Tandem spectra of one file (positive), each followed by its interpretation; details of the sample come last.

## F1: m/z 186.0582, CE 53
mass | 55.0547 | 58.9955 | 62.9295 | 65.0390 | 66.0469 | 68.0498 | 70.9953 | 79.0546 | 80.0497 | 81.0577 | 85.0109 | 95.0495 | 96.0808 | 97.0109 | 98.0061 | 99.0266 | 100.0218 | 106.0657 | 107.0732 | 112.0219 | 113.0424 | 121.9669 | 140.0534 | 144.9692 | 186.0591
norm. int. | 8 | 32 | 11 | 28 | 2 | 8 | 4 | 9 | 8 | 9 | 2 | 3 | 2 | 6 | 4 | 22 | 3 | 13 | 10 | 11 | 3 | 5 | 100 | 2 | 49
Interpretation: Ion C8H12NO2S+, likely [M+H]+ of C8H11NO2S; structure open. (p = 0.99). Observed at 7.9 min.
Assigned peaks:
- 186.0591 C8H12NO2S+ (precursor)
- 140.0534 C7H10NS+ loss of CH2O2
- 112.0219 C5H6NS+ loss of C3H6O2
- 106.0657 C7H8N+ loss of CH4O2S
- 99.0266 C5H7S+ loss of C3H5NO2
- 97.0109 C5H5S+ loss of C3H7NO2
- 80.0497 C5H6N+
- 79.0546 C6H7+
- 68.0498 C4H6N+
- 65.0390 C5H5+
- 58.9955 C2H3S+
- 55.0547 C4H7+

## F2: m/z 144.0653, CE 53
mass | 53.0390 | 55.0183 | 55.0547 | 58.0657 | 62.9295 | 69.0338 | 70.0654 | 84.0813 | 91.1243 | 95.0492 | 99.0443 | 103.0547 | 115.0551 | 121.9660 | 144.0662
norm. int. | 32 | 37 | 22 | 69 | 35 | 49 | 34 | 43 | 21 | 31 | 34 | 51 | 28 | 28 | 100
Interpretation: Ion formula C6H10NO3+; adduct and structure open. (p = 0.93). Observed at 7.7 min.
Assigned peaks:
- 144.0662 C6H10NO3+ (precursor)
- 99.0443 C5H7O2+ loss of CH3NO
- 70.0654 C4H8N+ loss of C2H2O3
- 69.0338 C4H5O+ loss of C2H5NO2
- 58.0657 C3H8N+ loss of C3H2O3
- 55.0547 C4H7+ loss of C2H3NO3
- 55.0183 C3H3O+ loss of C3H7NO2
- 53.0390 C4H5+ loss of C2H5NO3
Chance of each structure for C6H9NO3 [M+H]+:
- O=C1CCCC(C(=O)O)N1, p=0.08
- 6-amino-3,8-dioxatricyclo[5.1.0.02,4]octan-5-ol, NC1C(O)C2OC2C2OC12, p=0.04
- not listed, p=0.88

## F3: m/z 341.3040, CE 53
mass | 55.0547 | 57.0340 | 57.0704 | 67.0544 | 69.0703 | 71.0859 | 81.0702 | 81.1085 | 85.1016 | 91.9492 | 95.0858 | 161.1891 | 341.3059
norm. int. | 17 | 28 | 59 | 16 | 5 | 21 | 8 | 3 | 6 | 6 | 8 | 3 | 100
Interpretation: Ion formula C21H41O3+; adduct and structure open. (p = 1.00). Observed at 7.9 min.
Assigned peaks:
- 341.3059 C21H41O3+ (precursor)
- 95.0858 C7H11+
- 85.1016 C6H13+
- 81.0702 C6H9+
- 71.0859 C5H11+
- 69.0703 C5H9+
- 67.0544 C5H7+
- 57.0704 C4H9+
- 57.0340 C3H5O+
- 55.0547 C4H7+

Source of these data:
Organism: Rattus norvegicus
MS platform: Thermo Q Exactive Orbitrap
Preparation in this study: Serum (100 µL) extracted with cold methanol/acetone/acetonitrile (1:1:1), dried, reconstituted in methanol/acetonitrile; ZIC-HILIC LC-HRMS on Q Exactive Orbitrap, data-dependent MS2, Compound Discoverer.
Time: 3 weeks treatment
Material: serum
Health: control (group housed)
Treatment: vehicle (saline)
Sample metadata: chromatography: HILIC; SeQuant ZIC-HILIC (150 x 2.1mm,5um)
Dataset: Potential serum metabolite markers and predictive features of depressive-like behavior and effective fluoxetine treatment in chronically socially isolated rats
